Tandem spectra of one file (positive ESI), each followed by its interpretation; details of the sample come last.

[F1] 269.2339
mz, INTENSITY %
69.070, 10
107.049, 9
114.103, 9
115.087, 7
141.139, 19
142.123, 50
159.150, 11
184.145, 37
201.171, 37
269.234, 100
Likely formula C14H28N4O ([M+H]+, ion C14H29N4O+). Likely class: Carboxylic acids and derivatives. Retention 182 s.
Fragment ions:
  69.070 C5H9+
  107.049 C7H7O+
  114.103 C5H12N3+
  115.087 C5H11N2O+
  141.139 C8H17N2+
  142.123 C8H16NO+
  159.150 C8H19N2O+
  184.145 C9H18N3O+ (loss of C5H11N)
  201.171 C9H21N4O+ (loss of C5H8)
  269.234 precursor
Chance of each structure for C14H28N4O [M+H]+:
  CCCC(=O)NCCCCN(CC=C(C)C)C(=N)N (in silico) (0.09)
  CCCC(=O)NCCCCNC(=N)NCC=C(C)C (in silico) (0.04)
  not listed (0.87)

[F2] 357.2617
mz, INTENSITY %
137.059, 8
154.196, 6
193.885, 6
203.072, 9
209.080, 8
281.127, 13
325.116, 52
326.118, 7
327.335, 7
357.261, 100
Not annotated. Retention 213 s.

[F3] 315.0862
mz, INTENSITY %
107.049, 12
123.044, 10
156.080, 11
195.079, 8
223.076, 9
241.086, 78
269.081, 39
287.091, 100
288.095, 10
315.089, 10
Ion formula C17H15O6+; adduct and structure open. Retention 155 s.
Fragment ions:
  107.049 C7H7O+
  123.044 C7H7O2+
  223.076 C15H11O2+ (loss of C2H4O4)
  241.086 C15H13O3+ (loss of C2H2O3)
  269.081 C16H13O4+ (loss of CH2O2)
  287.091 C16H15O5+ (loss of CO)
  315.089 precursor

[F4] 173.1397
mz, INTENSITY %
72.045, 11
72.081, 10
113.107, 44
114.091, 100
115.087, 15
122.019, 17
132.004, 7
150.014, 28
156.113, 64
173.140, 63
[M+H]+ of C7H16N4O. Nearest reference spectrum Acetylagmatine, CC(=O)NCCCCN=C(N)N; the fit is partial, so an isomer is as likely. Retention 142 s.
Fragment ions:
  113.107 C6H13N2+ (loss of CH4N2O)
  114.091 C6H12NO+ (loss of CH5N3)
  115.087 C5H11N2O+ (loss of C2H6N2)
  156.113 C7H14N3O+ (loss of NH3)
  173.140 precursor

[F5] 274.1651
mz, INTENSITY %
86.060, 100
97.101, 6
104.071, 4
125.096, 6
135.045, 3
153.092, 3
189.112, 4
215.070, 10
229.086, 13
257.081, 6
Likely formula C13H23NO5 ([M+H]+, ion C13H24NO5+). Likely class: Carboxylic acids and derivatives. Retention 176 s.
Fragment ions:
  86.060 C4H8NO+
  97.101 C7H13+
  125.096 C8H13O+
Chance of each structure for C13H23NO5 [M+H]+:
  9-(3-carboxypropylamino)-9-oxononanoic acid, O=C(O)CCCCCCCC(=O)NCCCC(=O)O (in silico) (0.22)
  not listed (0.78)

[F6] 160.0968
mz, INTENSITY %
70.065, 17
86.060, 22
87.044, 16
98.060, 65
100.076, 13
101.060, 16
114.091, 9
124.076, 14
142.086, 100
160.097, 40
Ion formula C7H14NO3+; adduct and structure open. Likely class: Pyrrolidines. Retention 25 s.
Fragment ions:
  70.065 C4H8N+ (loss of C3H6O3)
  86.060 C4H8NO+ (loss of C3H6O2)
  87.044 C4H7O2+ (loss of C3H7NO)
  98.060 C5H8NO+ (loss of C2H6O2)
  100.076 C5H10NO+ (loss of C2H4O2)
  101.060 C5H9O2+ (loss of C2H5NO)
  114.091 C6H12NO+ (loss of CH2O2)
  124.076 C7H10NO+ (loss of 2 H2O)
  142.086 C7H12NO2+ (loss of H2O)
  160.097 precursor

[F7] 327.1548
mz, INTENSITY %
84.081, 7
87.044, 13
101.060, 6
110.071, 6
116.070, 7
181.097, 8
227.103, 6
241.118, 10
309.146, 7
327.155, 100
Ion formula C15H23N2O6+; adduct and structure open. Retention 29 s.
Fragment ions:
  84.081 C5H10N+
  87.044 C4H7O2+
  101.060 C5H9O2+
  116.070 C5H10NO2+
  181.097 C9H13N2O2+
  227.103 C10H15N2O4+
  241.118 C11H17N2O4+ (loss of C4H6O2)
  327.155 precursor

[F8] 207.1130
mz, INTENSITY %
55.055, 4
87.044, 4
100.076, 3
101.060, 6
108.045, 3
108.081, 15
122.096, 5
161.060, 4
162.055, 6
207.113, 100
Ion formula C11H15N2O2+; adduct and structure open. Retention 36 s.
Fragment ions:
  55.055 C4H7+
  87.044 C4H7O2+
  100.076 C5H10NO+
  101.060 C5H9O2+
  108.045 C6H6NO+ (loss of C5H9NO)
  108.081 C7H10N+ (loss of C4H5NO2)
  122.096 C8H12N+ (loss of C3H3NO2)
  161.060 C10H9O2+ (loss of CH6N2)
  162.055 C9H8NO2+ (loss of C2H7N)
  207.113 precursor

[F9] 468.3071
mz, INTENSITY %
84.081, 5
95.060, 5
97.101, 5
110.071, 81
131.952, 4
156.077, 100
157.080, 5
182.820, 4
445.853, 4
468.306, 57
Likely formula C24H41N3O6 ([M+H]+, ion C24H42N3O6+). Likely class: Carboxylic acids and derivatives. Retention 218 s.
Fragment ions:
  84.081 C5H10N+
  95.060 C5H7N2+
  97.101 C7H13+
  110.071 C5H8N3+
  156.077 C6H10N3O2+
  468.306 precursor

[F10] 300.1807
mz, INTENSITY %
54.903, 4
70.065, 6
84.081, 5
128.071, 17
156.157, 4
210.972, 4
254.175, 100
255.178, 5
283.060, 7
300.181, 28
Ion formula C15H26NO5+; adduct and structure open. Likely class: Carboxylic acids and derivatives. Retention 149 s.
Fragment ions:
  70.065 C4H8N+
  84.081 C5H10N+
  128.071 C6H10NO2+
  254.175 C14H24NO3+ (loss of CH2O2)
  300.181 precursor

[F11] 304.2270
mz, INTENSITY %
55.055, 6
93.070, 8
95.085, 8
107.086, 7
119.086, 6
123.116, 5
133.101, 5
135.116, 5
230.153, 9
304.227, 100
Ion formula C19H30NO2+; adduct and structure open. Retention 235 s.
Fragment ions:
  55.055 C4H7+
  93.070 C7H9+
  95.085 C7H11+
  107.086 C8H11+
  119.086 C9H11+
  123.116 C9H15+
  133.101 C10H13+
  135.116 C10H15+
  230.153 C15H20NO+ (loss of C4H10O)
  304.227 precursor

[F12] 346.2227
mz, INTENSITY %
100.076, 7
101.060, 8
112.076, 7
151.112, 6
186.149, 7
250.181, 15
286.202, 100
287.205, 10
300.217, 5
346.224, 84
Likely formula C17H31NO6 ([M+H]+, ion C17H32NO6+). Retention 181 s.
Fragment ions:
  100.076 C5H10NO+
  101.060 C5H9O2+
  112.076 C6H10NO+
  151.112 C10H15O+
  186.149 C10H20NO2+
  250.181 C15H24NO2+ (loss of C2H8O4)
  286.202 C15H28NO4+ (loss of C2H4O2)
  300.217 C16H30NO4+ (loss of CH2O2)
  346.224 precursor

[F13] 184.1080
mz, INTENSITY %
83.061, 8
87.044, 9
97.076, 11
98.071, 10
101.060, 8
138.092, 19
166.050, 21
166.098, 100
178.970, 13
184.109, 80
Likely formula C8H13N3O2 ([M+H]+, ion C8H14N3O2+). Retention 28 s.
Fragment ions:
  83.061 C4H7N2+
  87.044 C4H7O2+ (loss of C4H7N3)
  97.076 C5H9N2+ (loss of C3H5NO2)
  98.071 C4H8N3+ (loss of C4H6O2)
  101.060 C5H9O2+ (loss of C3H5N3)
  166.098 C8H12N3O+ (loss of H2O)
  184.109 precursor

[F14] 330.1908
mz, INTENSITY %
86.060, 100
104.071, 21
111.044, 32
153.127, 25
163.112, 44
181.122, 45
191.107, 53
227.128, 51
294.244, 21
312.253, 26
Likely formula C16H27NO6 ([M+H]+, ion C16H28NO6+). Likely class: Carboxylic acids and derivatives. Retention 196 s.
Fragment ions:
  86.060 C4H8NO+
  104.071 C4H10NO2+
  111.044 C6H7O2+
  153.127 C10H17O+
  163.112 C11H15O+
  181.122 C11H17O2+
  227.128 C12H19O4+

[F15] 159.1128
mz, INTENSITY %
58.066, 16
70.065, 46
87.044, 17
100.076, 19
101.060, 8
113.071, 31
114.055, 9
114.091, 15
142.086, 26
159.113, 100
Likely formula C7H14N2O2 ([M+H]+, ion C7H15N2O2+). Retention 18 s.
Fragment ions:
  58.066 C3H8N+
  70.065 C4H8N+ (loss of C3H7NO2)
  87.044 C4H7O2+ (loss of C3H8N2)
  100.076 C5H10NO+ (loss of C2H5NO)
  101.060 C5H9O2+ (loss of C2H6N2)
  113.071 C5H9N2O+ (loss of C2H6O)
  114.055 C5H8NO2+ (loss of C2H7N)
  114.091 C6H12NO+ (loss of CH3NO)
  142.086 C7H12NO2+ (loss of NH3)
  159.113 precursor

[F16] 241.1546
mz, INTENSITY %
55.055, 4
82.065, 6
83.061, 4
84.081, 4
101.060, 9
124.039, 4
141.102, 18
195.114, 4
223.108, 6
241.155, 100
Likely formula C12H20N2O3 ([M+H]+, ion C12H21N2O3+). Retention 31 s.
Fragment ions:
  55.055 C4H7+
  82.065 C5H8N+
  83.061 C4H7N2+
  84.081 C5H10N+
  101.060 C5H9O2+
  124.039 C6H6NO2+
  141.102 C7H13N2O+
  195.114 C10H15N2O2+ (loss of C2H6O)
  241.155 precursor

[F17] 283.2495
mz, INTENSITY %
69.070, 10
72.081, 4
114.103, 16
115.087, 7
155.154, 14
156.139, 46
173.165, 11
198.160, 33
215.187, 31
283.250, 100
Likely formula C15H30N4O ([M+H]+, ion C15H31N4O+). Retention 199 s.
Fragment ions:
  69.070 C5H9+
  72.081 C4H10N+
  114.103 C5H12N3+
  115.087 C5H11N2O+
  155.154 C9H19N2+
  156.139 C9H18NO+
  173.165 C9H21N2O+
  198.160 C10H20N3O+ (loss of C5H11N)
  215.187 C10H23N4O+ (loss of C5H8)
  283.250 precursor

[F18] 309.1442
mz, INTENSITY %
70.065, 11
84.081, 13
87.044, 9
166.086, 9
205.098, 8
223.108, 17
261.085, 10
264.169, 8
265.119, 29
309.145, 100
Best ion formula, uncertain: C15H21N2O5+. Retention 30 s.
Fragment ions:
  70.065 C4H8N+
  84.081 C5H10N+
  87.044 C4H7O2+
  166.086 C9H12NO2+
  205.098 C11H13N2O2+
  223.108 C11H15N2O3+ (loss of C4H6O2)
  265.119 C13H17N2O4+ (loss of C2H4O)
  309.145 precursor

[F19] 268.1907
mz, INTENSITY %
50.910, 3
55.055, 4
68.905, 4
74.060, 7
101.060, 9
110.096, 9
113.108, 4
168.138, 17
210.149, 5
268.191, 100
Ion formula C15H26NO3+; adduct and structure open. Retention 51 s.
Fragment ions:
  55.055 C4H7+
  74.060 C3H8NO+
  101.060 C5H9O2+
  110.096 C7H12N+
  168.138 C10H18NO+
  210.149 C12H20NO2+ (loss of C3H6O)
  268.191 precursor

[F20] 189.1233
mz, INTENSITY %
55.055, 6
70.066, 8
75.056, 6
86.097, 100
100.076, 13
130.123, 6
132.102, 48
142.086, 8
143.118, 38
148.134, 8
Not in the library, but it fragments like Gly-Val (CC(C)C(NC(=O)CN)C(=O)O) offset by +14.0157 = +CH2. Formula C8H16N2O3, [M+H]+. The scaffold is a hypothesis. Retention 34 s.
Fragment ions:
  55.055 C4H7+
  70.066 C4H8N+
  86.097 C5H12N+
  132.102 C6H14NO2+ (loss of C2H3NO)
  142.086 C7H12NO2+ (loss of CH5NO)
  143.118 C7H15N2O+ (loss of CH2O2)

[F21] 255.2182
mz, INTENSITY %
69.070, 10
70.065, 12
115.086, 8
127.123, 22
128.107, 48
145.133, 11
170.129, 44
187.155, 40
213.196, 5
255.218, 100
Likely formula C13H26N4O ([M+H]+, ion C13H27N4O+). Likely class: Carboxylic acids and derivatives. Retention 163 s.
Fragment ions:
  69.070 C5H9+
  70.065 C4H8N+
  115.086 C5H11N2O+
  127.123 C7H15N2+
  128.107 C7H14NO+
  145.133 C7H17N2O+
  170.129 C8H16N3O+ (loss of C5H11N)
  187.155 C8H19N4O+ (loss of C5H8)
  213.196 C12H25N2O+ (loss of CH2N2)
  255.218 precursor

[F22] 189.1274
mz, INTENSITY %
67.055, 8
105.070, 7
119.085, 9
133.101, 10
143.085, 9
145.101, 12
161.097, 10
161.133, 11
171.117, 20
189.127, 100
Ion formula C13H17O+; adduct and structure open. Retention 251 s.
Fragment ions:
  67.055 C5H7+
  105.070 C8H9+ (loss of C5H8O)
  119.085 C9H11+ (loss of C4H6O)
  133.101 C10H13+ (loss of C3H4O)
  143.085 C11H11+ (loss of C2H6O)
  145.101 C11H13+ (loss of C2H4O)
  161.097 C11H13O+ (loss of C2H4)
  161.133 C12H17+ (loss of CO)
  171.117 C13H15+ (loss of H2O)
  189.127 precursor

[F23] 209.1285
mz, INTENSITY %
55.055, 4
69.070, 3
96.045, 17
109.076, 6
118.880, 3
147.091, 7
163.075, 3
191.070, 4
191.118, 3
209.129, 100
Ion formula C11H17N2O2+; adduct and structure open. Retention 66 s.
Fragment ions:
  55.055 C4H7+
  69.070 C5H9+
  96.045 C5H6NO+
  109.076 C6H9N2+
  147.091 C9H11N2+ (loss of C2H6O2)
  163.075 C10H11O2+ (loss of CH6N2)
  191.118 C11H15N2O+ (loss of H2O)
  209.129 precursor

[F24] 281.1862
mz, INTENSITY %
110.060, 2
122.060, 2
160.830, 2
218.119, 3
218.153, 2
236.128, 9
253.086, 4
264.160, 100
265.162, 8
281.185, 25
Ion formula C15H25N2O3+; adduct and structure open. Retention 182 s.
Fragment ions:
  236.128 C13H18NO3+ (loss of C2H7N)
  264.160 C15H22NO3+ (loss of NH3)
  281.185 precursor
Chance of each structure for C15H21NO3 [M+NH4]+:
  Hydroxypethidine, CCOC(=O)C1(c2cccc(O)c2)CCN(C)CC1 (0.17)
  not listed (0.83)

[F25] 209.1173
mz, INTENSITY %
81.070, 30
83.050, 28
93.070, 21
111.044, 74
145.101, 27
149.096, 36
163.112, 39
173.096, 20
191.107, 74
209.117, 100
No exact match. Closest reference: 5-(6-Methyl-6-hydroxyheptyl)furan-2(5H)-one, CC(C)(O)CCCCCC1C=CC(=O)O1 ([M+H-H2O]+ 195.1380), shifted by +13.9793 (+O -H2). Ion formula C12H17O3+. The formula is firmer than the structure. Retention 209 s.
Fragment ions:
  81.070 C6H9+
  83.050 C5H7O+
  93.070 C7H9+
  111.044 C6H7O2+ (loss of C6H10O)
  149.096 C10H13O+ (loss of C2H4O2)
  163.112 C11H15O+ (loss of CH2O2)
  173.096 C12H13O+ (loss of 2 H2O)
  191.107 C12H15O2+ (loss of H2O)
  209.117 precursor

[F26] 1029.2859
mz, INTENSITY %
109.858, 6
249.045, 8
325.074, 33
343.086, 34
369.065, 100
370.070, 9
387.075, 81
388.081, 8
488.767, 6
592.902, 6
No annotation. Retention 203 s.

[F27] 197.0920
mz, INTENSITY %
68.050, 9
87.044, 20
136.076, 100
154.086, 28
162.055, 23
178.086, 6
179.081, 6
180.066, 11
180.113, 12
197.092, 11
Likely formula C9H12N2O3 ([M+H]+, ion C9H13N2O3+). Retention 49 s.
Fragment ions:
  68.050 C4H6N+
  87.044 C4H7O2+
  136.076 C8H10NO+ (loss of CH3NO2)
  154.086 C8H12NO2+ (loss of HNCO)
  162.055 C9H8NO2+ (loss of H2O + NH3)
  179.081 C9H11N2O2+ (loss of H2O)
  180.066 C9H10NO3+ (loss of NH3)
  197.092 precursor
Chance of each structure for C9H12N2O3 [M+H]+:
  NC(=O)c1ccn(CCCC(=O)O)c1 (in silico) (0.10)
  NC(=O)c1cccn1CCCC(=O)O (in silico) (0.04)
  not listed (0.86)

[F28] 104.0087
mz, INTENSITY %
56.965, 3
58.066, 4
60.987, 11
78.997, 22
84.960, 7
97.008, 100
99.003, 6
Not annotated. Retention 115 s.

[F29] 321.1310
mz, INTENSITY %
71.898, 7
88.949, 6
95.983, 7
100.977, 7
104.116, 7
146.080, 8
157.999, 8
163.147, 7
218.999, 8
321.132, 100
No confident match or formula. Retention 184 s.

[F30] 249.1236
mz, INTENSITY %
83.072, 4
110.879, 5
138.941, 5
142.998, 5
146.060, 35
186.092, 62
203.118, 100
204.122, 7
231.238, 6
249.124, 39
Ion formula C13H17N2O3+; adduct and structure open. Retention 118 s.
Fragment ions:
  146.060 C9H8NO+
  186.092 C12H12NO+ (loss of CH5NO2)
  203.118 C12H15N2O+ (loss of CH2O2)
  249.124 precursor

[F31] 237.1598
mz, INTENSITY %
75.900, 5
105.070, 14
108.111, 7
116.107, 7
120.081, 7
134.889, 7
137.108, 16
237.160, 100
Ion formula C13H21N2O2+; adduct and structure open. Retention 62 s.
Fragment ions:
  105.070 C8H9+
  116.107 C6H14NO+
  120.081 C8H10N+
  137.108 C8H13N2+
  237.160 precursor

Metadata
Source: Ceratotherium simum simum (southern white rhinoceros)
MS platform: Q Exactive
Run details: extract: methanol-water (1:1); material: feces; method: C18 reverse phase, positive ESI, Q Exactive; sex: female; setting: zoo; health: healthy; latitude and longitude as deposited: 32.88 N, 117.23 W
Project: SD Zoo - Rhino fecal samples 2019
MassIVE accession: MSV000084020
